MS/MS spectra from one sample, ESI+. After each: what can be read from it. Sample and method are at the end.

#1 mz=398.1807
vs, above 60% of base peak: 317.139 [C18H21O5+ loss of CH7NO3]; 345.133 [C19H21O6+ loss of 2 H2O + NH3]; 363.144 [C19H23O7+ loss of H2O + NH3]; 381.155 [C19H25O8+ loss of NH3] | s, 25-60%: 271.133 [C17H19O3+ loss of C2H9NO5]; 299.128 [C18H19O4+ loss of CH9NO4]; 335.150 [C18H23O6+ loss of CH5NO2]; 345.171 | m, 5-25%: 229.122 [C15H17O2+ loss of C4H11NO6]; 243.138 [C16H19O2+ loss of C3H9NO6]; 289.144 [C17H21O4+ loss of C2H7NO4]; 327.123 [C19H19O5+ loss of H9NO3]; 327.160; 363.179
Which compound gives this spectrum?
Likely formula C19H24O8 ([M+NH4]+, ion C19H28NO8+). Confidence 0.98. tR 4.9 min.

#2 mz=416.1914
vs, above 60% of base peak: 177.127 [C12H17O+]; 381.154 [C19H25O8+ loss of H2O + NH3] | s, 25-60%: 159.117 [C12H15+]; 317.138 [C18H21O5+ loss of CH9NO4]; 335.149 [C18H23O6+ loss of CH7NO3]; 345.133 [C19H21O6+ loss of H9NO3]; 353.159 [C18H25O7+ loss of CH5NO2]; 363.143 [C19H23O7+ loss of 2 H2O + NH3] | m, 5-25%: 271.133 [C17H19O3+ loss of C2H11NO6]; 289.143 [C17H21O4+ loss of C2H9NO5]; 321.133 [C17H21O6+ loss of C2H9NO3]; 345.170; 363.181; 399.165 [C19H27O9+ loss of NH3]
What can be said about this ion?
Likely formula C19H26O9 ([M+NH4]+, ion C19H30NO9+). Confidence 0.98. tR 5.1 min.

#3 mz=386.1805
vs, above 60% of base peak: 305.138 [C17H21O5+ loss of CH7NO3]; 333.133 [C18H21O6+ loss of 2 H2O + NH3]; 351.144 [C18H23O7+ loss of H2O + NH3] | s, 25-60%: 259.133 [C16H19O3+ loss of C2H9NO5]; 287.128 [C17H19O4+ loss of CH9NO4]; 315.123 [C18H19O5+ loss of H9NO3]; 323.149 [C17H23O6+ loss of CH5NO2]; 333.170; 369.155 [C18H25O8+ loss of NH3] | m, 5-25%: 217.122 [C14H17O2+ loss of C4H11NO6]; 245.117 [C15H17O3+ loss of C3H11NO5]; 277.143 [C16H21O4+ loss of C2H7NO4]; 287.164; 351.181
What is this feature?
Likely formula C18H24O8 ([M+NH4]+, ion C18H28NO8+). Confidence 0.98. tR 4.9 min.

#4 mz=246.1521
vs, above 60% of base peak: 169.105 [C10H17S+ loss of C2H7NO2]; 204.142 [C10H22NOS+ loss of C2H2O] | s, 25-60%: 109.065 [C7H9O+ loss of C5H15NOS]; 127.058 [C7H11S+ loss of C5H13NO2]; 169.086; 187.115 [C10H19OS+ loss of C2H5NO]; 193.122; 246.152 [C12H24NO2S+ precursor] | m, 5-25%: 81.070 [C6H9+ loss of C6H15NO2S]; 93.070 [C7H9+ loss of C5H15NO2S]; 107.086 [C8H11+ loss of C4H13NO2S]; 135.080 [C9H11O+ loss of C3H13NOS]; 135.117 [C10H15+ loss of C2H9NO2S]; 186.131 [C10H20NS+ loss of C2H4O2]
Best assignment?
The ion is C12H24NO2S+. Confidence 0.99. tR 5.2 min.

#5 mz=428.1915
vs, above 60% of base peak: 329.139 [C19H21O5+ loss of CH9NO4]; 347.150 [C19H23O6+ loss of CH7NO3]; 375.145 [C20H23O7+ loss of 2 H2O + NH3]; 393.155 [C20H25O8+ loss of H2O + NH3] | s, 25-60%: 283.134 [C18H19O3+ loss of C2H11NO6]; 301.145 [C18H21O4+ loss of C2H9NO5]; 333.135 [C18H21O6+ loss of C2H9NO3]; 357.134 [C20H21O6+ loss of H9NO3]; 365.161 [C19H25O7+ loss of CH5NO2]; 393.116; 411.168 | m, 5-25%: 287.129 [C17H19O4+ loss of C3H11NO5]; 311.129 [C19H19O4+ loss of CH11NO5]; 347.112 [C18H19O7+ loss of C2H11NO2]
What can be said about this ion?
Likely formula C20H26O9 ([M+NH4]+, ion C20H30NO9+). Confidence 0.97. tR 4.8 min.

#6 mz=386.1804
vs, above 60% of base peak: 305.138 [C17H21O5+ loss of CH7NO3]; 333.133 [C18H21O6+ loss of 2 H2O + NH3]; 351.144 [C18H23O7+ loss of H2O + NH3] | s, 25-60%: 89.060 [C4H9O2+]; 259.133 [C16H19O3+ loss of C2H9NO5]; 287.128 [C17H19O4+ loss of CH9NO4]; 323.149 [C17H23O6+ loss of CH5NO2]; 333.170; 351.181; 369.154 | m, 5-25%: 277.144 [C16H21O4+ loss of C2H7NO4]; 287.164; 291.123 [C16H19O5+ loss of C2H9NO3]; 315.159
Which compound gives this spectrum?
Likely formula C18H24O8 ([M+NH4]+, ion C18H28NO8+). Confidence 0.96. tR 5.3 min.

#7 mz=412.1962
vs, above 60% of base peak: 202.180 [C11H24NO2+]; 331.154 [C19H23O5+ loss of CH7NO3]; 359.149 [C20H23O6+ loss of 2 H2O + NH3]; 377.160 [C20H25O7+ loss of H2O + NH3] | s, 25-60%: 285.149 [C18H21O3+ loss of C2H9NO5]; 313.144 [C19H21O4+ loss of CH9NO4]; 341.139 [C20H21O5+ loss of H9NO3]; 349.165 [C19H25O6+ loss of CH5NO2]; 377.121; 395.174; 412.201 [C20H30NO8+ precursor] | m, 5-25%: 271.133 [C17H19O3+ loss of C3H11NO5]; 303.160 [C18H23O4+ loss of C2H7NO4]; 349.128 [C18H21O7+ loss of C2H9NO]
Annotation?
The ion is C20H30NO8+. Confidence 1.00. tR 5.1 min.

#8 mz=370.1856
vs, above 60% of base peak: 289.144 [C17H21O4+ loss of CH7NO3]; 317.139 [C18H21O5+ loss of 2 H2O + NH3]; 335.150 [C18H23O6+ loss of H2O + NH3] | s, 25-60%: 243.138 [C16H19O2+ loss of C2H9NO5]; 271.134 [C17H19O3+ loss of CH9NO4]; 299.128 [C18H19O4+ loss of H9NO3]; 307.155 [C17H23O5+ loss of CH5NO2]; 335.112; 353.160 [C18H25O7+ loss of NH3] | m, 5-25%: 229.123 [C15H17O2+ loss of C3H11NO5]; 275.128 [C16H19O4+ loss of C2H9NO3]; 289.108 [C16H17O5+ loss of C2H11NO2]; 307.118 [C16H19O6+ loss of C2H9NO]; 353.123
Which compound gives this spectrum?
Likely formula C18H24O7 ([M+NH4]+, ion C18H28NO7+). Confidence 0.98. tR 5.1 min.

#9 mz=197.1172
vs, above 60% of base peak: 179.107 [C11H15O2+ loss of H2O]; 197.117 [C11H17O3+ precursor] | s, 25-60%: 107.086 [C8H11+ loss of C3H6O3]; 133.101 [C10H13+ loss of CH2O2 + H2O]; 135.117 [C10H15+ loss of CH2O3]; 161.096 [C11H13O+ loss of 2 H2O] | m, 5-25%: 91.055 [C7H7+ loss of C4H10O3]; 93.070 [C7H9+ loss of C4H8O3]; 105.070 [C8H9+ loss of C3H8O3]; 109.101 [C8H13+ loss of C3H4O3]; 119.086 [C9H11+ loss of C2H6O3]; 123.081 [C8H11O+ loss of C3H6O2]; 137.096 [C9H13O+ loss of C2H4O2]; 151.112 [C10H15O+ loss of CH2O2]
Identity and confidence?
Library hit: Loliolide; C11H16O3; [M+H]+; O1C(=O)C=C2C(C)(C)CC(O)CC12C. Belongs to Organoheterocyclic compounds > Benzofurans. tR 4.9 min.

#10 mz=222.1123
vs, above 60% of base peak: 149.023 [C8H5O3+ loss of C4H11N]; 204.102 [C12H14NO2+ loss of H2O] | s, 25-60%: 148.039 [C8H6NO2+ loss of C4H10O] | m, 5-25%: 130.029; 222.112 [C12H16NO3+ precursor] | w, below 5%: 204.139
What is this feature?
Likely formula C12H15NO3 ([M+H]+, ion C12H16NO3+). Class: Benzene and substituted derivatives. Confidence 1.00. tR 5.3 min.
Structure candidates for C12H15NO3 [M+H]+, most likely first: 2-(butylcarbamoyl)benzoic acid, CCCCNC(=O)c1ccccc1C(=O)O (0.12) | 2-(2-methylpropylcarbamoyl)benzoic acid, CC(C)CNC(=O)c1ccccc1C(=O)O (0.09) | something else (0.79)

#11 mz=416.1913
vs, above 60% of base peak: 159.117 [C12H15+]; 317.139 [C18H21O5+ loss of CH9NO4]; 335.149 [C18H23O6+ loss of CH7NO3]; 363.143 [C19H23O7+ loss of 2 H2O + NH3]; 381.154 [C19H25O8+ loss of H2O + NH3] | s, 25-60%: 275.128 [C16H19O4+ loss of C3H11NO5]; 289.144 [C17H21O4+ loss of C2H9NO5]; 299.128 [C18H19O4+ loss of CH11NO5]; 321.133 [C17H21O6+ loss of C2H9NO3]; 345.133 [C19H21O6+ loss of H9NO3]; 345.171; 353.160 [C18H25O7+ loss of CH5NO2]; 363.181; 399.166 [C19H27O9+ loss of NH3]
What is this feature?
Likely formula C19H26O9 ([M+NH4]+, ion C19H30NO9+). Confidence 0.98. tR 5.0 min.

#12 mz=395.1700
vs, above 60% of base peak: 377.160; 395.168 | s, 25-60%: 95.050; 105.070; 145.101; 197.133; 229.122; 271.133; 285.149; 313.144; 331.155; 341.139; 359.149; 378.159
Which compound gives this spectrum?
Unknown. tR 5.0 min.

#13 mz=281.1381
vs, above 60% of base peak: 263.128 [C15H19O4+ loss of H2O]; 281.137 [C15H21O5+ precursor] | s, 25-60%: 133.101 [C10H13+ loss of C5H8O5]; 161.096 [C11H13O+ loss of C4H8O4]; 175.112 [C12H15O+ loss of C3H6O4]; 203.106 [C13H15O2+ loss of C2H6O3]; 217.122 [C14H17O2+ loss of CH2O2 + H2O]; 221.117 [C13H17O3+ loss of C2H4O2]; 228.131; 235.132; 245.117 [C15H17O3+ loss of 2 H2O]; 246.141 | m, 5-25%: 189.127 [C13H17O+ loss of C2H4O4]; 199.112 [C14H15O+ loss of CH6O4]
What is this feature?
Likely formula C15H20O5 ([M+H]+, ion C15H21O5+). Confidence 0.89. tR 5.0 min.

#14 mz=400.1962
vs, above 60% of base peak: 133.086 [C6H13O3+]; 301.144 [C18H21O4+ loss of CH9NO4]; 319.155 [C18H23O5+ loss of CH7NO3]; 347.149 [C19H23O6+ loss of 2 H2O + NH3]; 365.160 [C19H25O7+ loss of H2O + NH3] | s, 25-60%: 89.060 [C4H9O2+]; 259.133 [C16H19O3+ loss of C3H11NO5]; 273.149 [C17H21O3+ loss of C2H9NO5]; 319.118 [C17H19O6+ loss of C2H11NO2]; 329.139 [C19H21O5+ loss of H9NO3]; 337.128 [C17H21O7+ loss of C2H9NO]; 337.165 [C18H25O6+ loss of CH5NO2]; 365.122; 383.173
What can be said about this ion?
Likely formula C19H26O8 ([M+NH4]+, ion C19H30NO8+). Confidence 0.94. tR 5.2 min.

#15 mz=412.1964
vs, above 60% of base peak: 331.154 [C19H23O5+ loss of CH7NO3]; 359.149 [C20H23O6+ loss of 2 H2O + NH3]; 377.160 [C20H25O7+ loss of H2O + NH3] | s, 25-60%: 285.149 [C18H21O3+ loss of C2H9NO5]; 313.144 [C19H21O4+ loss of CH9NO4]; 331.117 [C18H19O6+ loss of C2H11NO2]; 341.139 [C20H21O5+ loss of H9NO3]; 349.128 [C18H21O7+ loss of C2H9NO]; 349.165 [C19H25O6+ loss of CH5NO2]; 377.122; 395.132; 395.171 [C20H27O8+ loss of NH3] | m, 5-25%: 271.133 [C17H19O3+ loss of C3H11NO5]; 359.112
What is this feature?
Likely formula C20H26O8 ([M+NH4]+, ion C20H30NO8+). Confidence 0.99. tR 4.9 min.

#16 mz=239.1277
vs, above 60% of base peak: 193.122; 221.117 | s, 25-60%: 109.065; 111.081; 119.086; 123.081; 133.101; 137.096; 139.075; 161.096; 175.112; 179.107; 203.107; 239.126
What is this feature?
No annotation. tR 5.2 min.

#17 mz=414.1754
vs, above 60% of base peak: 333.133 [C18H21O6+ loss of CH7NO3]; 361.128 [C19H21O7+ loss of 2 H2O + NH3]; 379.138 [C19H23O8+ loss of H2O + NH3] | s, 25-60%: 287.128 [C17H19O4+ loss of C2H9NO5]; 305.138 [C17H21O5+ loss of C2H7NO4]; 315.123 [C18H19O5+ loss of CH9NO4]; 315.159; 333.170; 343.117 [C19H19O6+ loss of H9NO3]; 343.154; 351.144 [C18H23O7+ loss of CH5NO2]; 361.165; 379.177; 397.145
Identity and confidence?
Likely formula C19H24O9 ([M+NH4]+, ion C19H28NO9+). Confidence 0.98. tR 4.8 min.

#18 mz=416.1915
vs, above 60% of base peak: 159.117 [C12H15+] | s, 25-60%: 363.143 [C19H23O7+ loss of 2 H2O + NH3]; 381.154 [C19H25O8+ loss of H2O + NH3] | m, 5-25%: 103.076 [C5H11O2+]; 177.127 [C12H17O+]; 205.122 [C13H17O2+]; 271.133 [C17H19O3+ loss of C2H11NO6]; 289.144 [C17H21O4+ loss of C2H9NO5]; 299.128 [C18H19O4+ loss of CH11NO5]; 317.139 [C18H21O5+ loss of CH9NO4]; 321.133 [C17H21O6+ loss of C2H9NO3]; 335.149 [C18H23O6+ loss of CH7NO3]; 345.133 [C19H21O6+ loss of H9NO3]; 353.159 [C18H25O7+ loss of CH5NO2]
Best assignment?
Likely formula C19H26O9 ([M+NH4]+, ion C19H30NO9+). Confidence 0.98. tR 4.9 min.

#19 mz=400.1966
vs, above 60% of base peak: 319.154 [C18H23O5+ loss of CH7NO3]; 347.149 [C19H23O6+ loss of 2 H2O + NH3]; 365.160 [C19H25O7+ loss of H2O + NH3] | s, 25-60%: 255.137 [C17H19O2+ loss of C2H11NO6]; 273.148 [C17H21O3+ loss of C2H9NO5]; 301.143 [C18H21O4+ loss of CH9NO4]; 319.117 [C17H19O6+ loss of C2H11NO2]; 329.138 [C19H21O5+ loss of H9NO3]; 337.128 [C17H21O7+ loss of C2H9NO]; 337.164 [C18H25O6+ loss of CH5NO2]; 365.122; 383.170 [C19H27O8+ loss of NH3] | m, 5-25%: 133.086 [C6H13O3+]; 305.138 [C17H21O5+ loss of C2H9NO3]
Best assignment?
Likely formula C19H26O8 ([M+NH4]+, ion C19H30NO8+). Confidence 0.98. tR 5.1 min.

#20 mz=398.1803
vs, above 60% of base peak: 317.138 [C18H21O5+ loss of CH7NO3]; 363.144 [C19H23O7+ loss of H2O + NH3]; 381.154 [C19H25O8+ loss of NH3] | s, 25-60%: 271.133 [C17H19O3+ loss of C2H9NO5]; 299.128 [C18H19O4+ loss of CH9NO4]; 335.149 [C18H23O6+ loss of CH5NO2]; 345.133 [C19H21O6+ loss of 2 H2O + NH3]; 345.170; 363.181 | m, 5-25%: 243.138 [C16H19O2+ loss of C3H9NO6]; 289.143 [C17H21O4+ loss of C2H7NO4]; 299.164; 303.123 [C17H19O5+ loss of C2H9NO3]; 327.122 [C19H19O5+ loss of H9NO3]
What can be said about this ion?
Likely formula C19H24O8 ([M+NH4]+, ion C19H28NO8+). Confidence 0.99. tR 5.0 min.

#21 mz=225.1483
vs, above 60% of base peak: 99.044 [C5H7O2+ loss of C8H14O]; 123.081 [C8H11O+ loss of C5H10O2]; 207.138 [C13H19O2+ loss of H2O] | s, 25-60%: 89.060; 107.086 [C8H11+ loss of C5H10O3]; 109.065 [C7H9O+ loss of C6H12O2]; 109.101 [C8H13+ loss of C5H8O3]; 121.101 [C9H13+ loss of C4H8O3]; 137.096 [C9H13O+ loss of C4H8O2]; 149.096 [C10H13O+ loss of C3H8O2]; 167.107 [C10H15O2+ loss of C3H6O]; 183.138 [C11H19O2+ loss of C2H2O]; 189.127 [C13H17O+ loss of 2 H2O]; 225.147 [C13H21O3+ precursor]
Best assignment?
Likely formula C13H20O3 ([M+H]+, ion C13H21O3+). Confidence 0.81. tR 5.3 min.

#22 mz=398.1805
vs, above 60% of base peak: 317.138 [C18H21O5+ loss of CH7NO3]; 363.144 [C19H23O7+ loss of H2O + NH3] | s, 25-60%: 271.133 [C17H19O3+ loss of C2H9NO5]; 299.128 [C18H19O4+ loss of CH9NO4]; 335.149 [C18H23O6+ loss of CH5NO2]; 345.133 [C19H21O6+ loss of 2 H2O + NH3]; 345.170; 363.181; 381.153 | m, 5-25%: 289.144 [C17H21O4+ loss of C2H7NO4]; 299.164; 317.175; 327.122 [C19H19O5+ loss of H9NO3]; 327.160
What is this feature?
Likely formula C19H24O8 ([M+NH4]+, ion C19H28NO8+). Confidence 0.98. tR 5.1 min.

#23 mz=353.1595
vs, above 60% of base peak: 335.150 [C18H23O6+ loss of H2O]; 353.158 [C18H25O7+ precursor] | s, 25-60%: 95.050 [C6H7O+]; 107.086 [C8H11+]; 109.065 [C7H9O+]; 171.117 [C13H15+ loss of C5H10O7]; 173.096 [C12H13O+ loss of C6H12O6]; 187.112 [C13H15O+ loss of C5H10O6]; 229.122 [C15H17O2+ loss of C3H8O5]; 243.138 [C16H19O2+ loss of C2H6O5]; 271.133 [C17H19O3+ loss of CH6O4]; 289.144 [C17H21O4+ loss of CH2O2 + H2O]; 317.139 [C18H21O5+ loss of 2 H2O]; 336.149
What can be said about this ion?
The ion is C18H25O7+. Confidence 1.00. tR 5.0 min.

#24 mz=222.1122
vs, above 60% of base peak: 149.023 [C8H5O3+ loss of C4H11N]; 204.102 [C12H14NO2+ loss of H2O] | s, 25-60%: 148.039 [C8H6NO2+ loss of C4H10O] | m, 5-25%: 130.029; 222.112 [C12H16NO3+ precursor]
Best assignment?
Likely formula C12H15NO3 ([M+H]+, ion C12H16NO3+). Class: Benzene and substituted derivatives. Confidence 1.00. tR 5.2 min.
Structure candidates for C12H15NO3 [M+H]+, most likely first: 2-(butylcarbamoyl)benzoic acid, CCCCNC(=O)c1ccccc1C(=O)O (0.12) | 2-(2-methylpropylcarbamoyl)benzoic acid, CC(C)CNC(=O)c1ccccc1C(=O)O (0.09) | something else (0.79)

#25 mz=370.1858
vs, above 60% of base peak: 264.159 [C15H22NO3+ loss of C3H6O4]; 335.149 [C18H23O6+ loss of H2O + NH3] | s, 25-60%: 170.118 [C9H16NO2+]; 243.138 [C16H19O2+ loss of C2H9NO5]; 271.133 [C17H19O3+ loss of CH9NO4]; 289.144 [C17H21O4+ loss of CH7NO3]; 307.155 [C17H23O5+ loss of CH5NO2]; 317.139 [C18H21O5+ loss of 2 H2O + NH3]; 335.112; 353.160 [C18H25O7+ loss of NH3] | m, 5-25%: 166.086 [C9H12NO2+]; 183.114; 184.096 [C9H14NO3+ loss of C9H14O4]; 299.128 [C18H19O4+ loss of H9NO3]
Which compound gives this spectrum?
The ion is C18H28NO7+. Confidence 1.00. tR 5.2 min.

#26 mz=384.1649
vs, above 60% of base peak: 303.123 [C17H19O5+ loss of CH7NO3]; 331.154; 349.128 [C18H21O7+ loss of H2O + NH3]; 349.165; 367.138 [C18H23O8+ loss of NH3] | s, 25-60%: 229.122 [C15H17O2+ loss of C3H9NO6]; 257.117 [C16H17O3+ loss of C2H9NO5]; 285.112 [C17H17O4+ loss of CH9NO4]; 285.148; 303.159; 313.143; 321.133 [C17H21O6+ loss of CH5NO2]; 331.117 [C18H19O6+ loss of 2 H2O + NH3]; 367.176
What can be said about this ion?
Likely formula C18H22O8 ([M+NH4]+, ion C18H26NO8+). Confidence 0.95. tR 4.9 min.

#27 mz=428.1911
vs, above 60% of base peak: 329.139 [C19H21O5+ loss of CH9NO4]; 347.150 [C19H23O6+ loss of CH7NO3]; 375.144 [C20H23O7+ loss of 2 H2O + NH3]; 393.155 [C20H25O8+ loss of H2O + NH3] | s, 25-60%: 283.133 [C18H19O3+ loss of C2H11NO6]; 287.128 [C17H19O4+ loss of C3H11NO5]; 301.144 [C18H21O4+ loss of C2H9NO5]; 357.133 [C20H21O6+ loss of H9NO3]; 365.162; 375.182; 411.168 | m, 5-25%: 311.128 [C19H19O4+ loss of CH11NO5]; 347.112 [C18H19O7+ loss of C2H11NO2]; 357.171
Which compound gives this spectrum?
Likely formula C20H26O9 ([M+NH4]+, ion C20H30NO9+). Confidence 0.97. tR 4.9 min.

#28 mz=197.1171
vs, above 60% of base peak: 179.107 [C11H15O2+ loss of H2O]; 197.117 [C11H17O3+ precursor] | s, 25-60%: 107.086 [C8H11+ loss of C3H6O3]; 133.101 [C10H13+ loss of CH2O2 + H2O]; 135.117 [C10H15+ loss of CH2O3]; 161.096 [C11H13O+ loss of 2 H2O] | m, 5-25%: 91.055 [C7H7+ loss of C4H10O3]; 93.070 [C7H9+ loss of C4H8O3]; 105.070 [C8H9+ loss of C3H8O3]; 119.086 [C9H11+ loss of C2H6O3]; 121.065 [C8H9O+ loss of C3H8O2]; 137.096 [C9H13O+ loss of C2H4O2]; 151.112 [C10H15O+ loss of CH2O2] | w, below 5%: 183.113
Best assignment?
Putatively Loliolide (C11H16O3, [M+H]+): CC1(C)CC(O)CC2(C)OC(=O)C=C12. Belongs to Organoheterocyclic compounds > Benzofurans. tR 5.0 min.

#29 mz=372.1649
vs, above 60% of base peak: 291.123 [C16H19O5+ loss of CH7NO3]; 319.118 [C17H19O6+ loss of 2 H2O + NH3]; 337.128 [C17H21O7+ loss of H2O + NH3] | s, 25-60%: 245.117 [C15H17O3+ loss of C2H9NO5]; 263.128 [C15H19O4+ loss of C2H7NO4]; 273.112 [C16H17O4+ loss of CH9NO4]; 273.149; 291.159; 301.143; 309.134 [C16H21O6+ loss of CH5NO2]; 319.154; 337.165; 355.138 [C17H23O8+ loss of NH3] | m, 5-25%: 217.122 [C14H17O2+ loss of C3H9NO6]
Identity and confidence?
Likely formula C17H22O8 ([M+NH4]+, ion C17H26NO8+). Confidence 0.98. tR 4.8 min.

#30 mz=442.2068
vs, above 60% of base peak: 343.154 [C20H23O5+ loss of CH9NO4]; 361.165 [C20H25O6+ loss of CH7NO3]; 389.160 [C21H25O7+ loss of 2 H2O + NH3]; 407.171 [C21H27O8+ loss of H2O + NH3] | s, 25-60%: 297.148 [C19H21O3+ loss of C2H11NO6]; 301.143 [C18H21O4+ loss of C3H11NO5]; 315.159 [C19H23O4+ loss of C2H9NO5]; 325.144 [C20H21O4+ loss of CH11NO5]; 361.127; 371.148 [C21H23O6+ loss of H9NO3]; 379.133; 379.180; 389.120; 407.131
Identity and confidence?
Likely formula C21H28O9 ([M+NH4]+, ion C21H32NO9+). Confidence 0.97. tR 5.2 min.

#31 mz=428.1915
vs, above 60% of base peak: 347.149 [C19H23O6+ loss of CH7NO3]; 375.143 [C20H23O7+ loss of 2 H2O + NH3]; 393.154 [C20H25O8+ loss of H2O + NH3] | s, 25-60%: 283.133 [C18H19O3+ loss of C2H11NO6]; 287.128 [C17H19O4+ loss of C3H11NO5]; 301.143 [C18H21O4+ loss of C2H9NO5]; 329.138 [C19H21O5+ loss of CH9NO4]; 329.175; 333.133 [C18H21O6+ loss of C2H9NO3]; 357.132; 365.161 [C19H25O7+ loss of CH5NO2]; 411.166 [C20H27O9+ loss of NH3] | m, 5-25%: 311.128 [C19H19O4+ loss of CH11NO5]; 375.182
Which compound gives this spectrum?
Likely formula C20H26O9 ([M+NH4]+, ion C20H30NO9+). Confidence 0.96. tR 5.1 min.

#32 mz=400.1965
vs, above 60% of base peak: 301.144 [C18H21O4+ loss of CH9NO4]; 319.155 [C18H23O5+ loss of CH7NO3]; 347.149 [C19H23O6+ loss of 2 H2O + NH3]; 365.122; 365.161 [C19H25O7+ loss of H2O + NH3] | s, 25-60%: 89.060 [C4H9O2+]; 103.039 [C4H7O3+]; 273.149 [C17H21O3+ loss of C2H9NO5]; 319.118 [C17H19O6+ loss of C2H11NO2]; 329.139 [C19H21O5+ loss of H9NO3]; 337.128 [C17H21O7+ loss of C2H9NO]; 347.112; 383.133; 383.171 [C19H27O8+ loss of NH3]
Best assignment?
Likely formula C19H26O8 ([M+NH4]+, ion C19H30NO8+). Confidence 0.96. tR 4.9 min.

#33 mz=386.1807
vs, above 60% of base peak: 305.139 [C17H21O5+ loss of CH7NO3]; 333.133 [C18H21O6+ loss of 2 H2O + NH3]; 351.144 [C18H23O7+ loss of H2O + NH3] | s, 25-60%: 259.133 [C16H19O3+ loss of C2H9NO5]; 287.128 [C17H19O4+ loss of CH9NO4]; 315.122 [C18H19O5+ loss of H9NO3]; 323.149 [C17H23O6+ loss of CH5NO2]; 333.170; 369.154 [C18H25O8+ loss of NH3] | m, 5-25%: 245.118 [C15H17O3+ loss of C3H11NO5]; 277.144 [C16H21O4+ loss of C2H7NO4]; 291.123 [C16H19O5+ loss of C2H9NO3]; 315.159; 351.181
Which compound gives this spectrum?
Likely formula C18H24O8 ([M+NH4]+, ion C18H28NO8+). Confidence 0.98. tR 5.1 min.

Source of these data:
Source given for the study: environmental samples
Mass spectrometer: Q Exactive
Preparation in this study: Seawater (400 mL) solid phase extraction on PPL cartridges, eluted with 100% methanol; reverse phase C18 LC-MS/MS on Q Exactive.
Sample metadata: method: C18 reverse phase, Q Exactive; material: seawater dissolved organic matter; setting: nearshore; extract: solid phase extraction (PPL), methanol elution; depth (m): 12.1
Dataset: DOM samples from Aruba 2019
Keywords: dissolved organic matter
Repository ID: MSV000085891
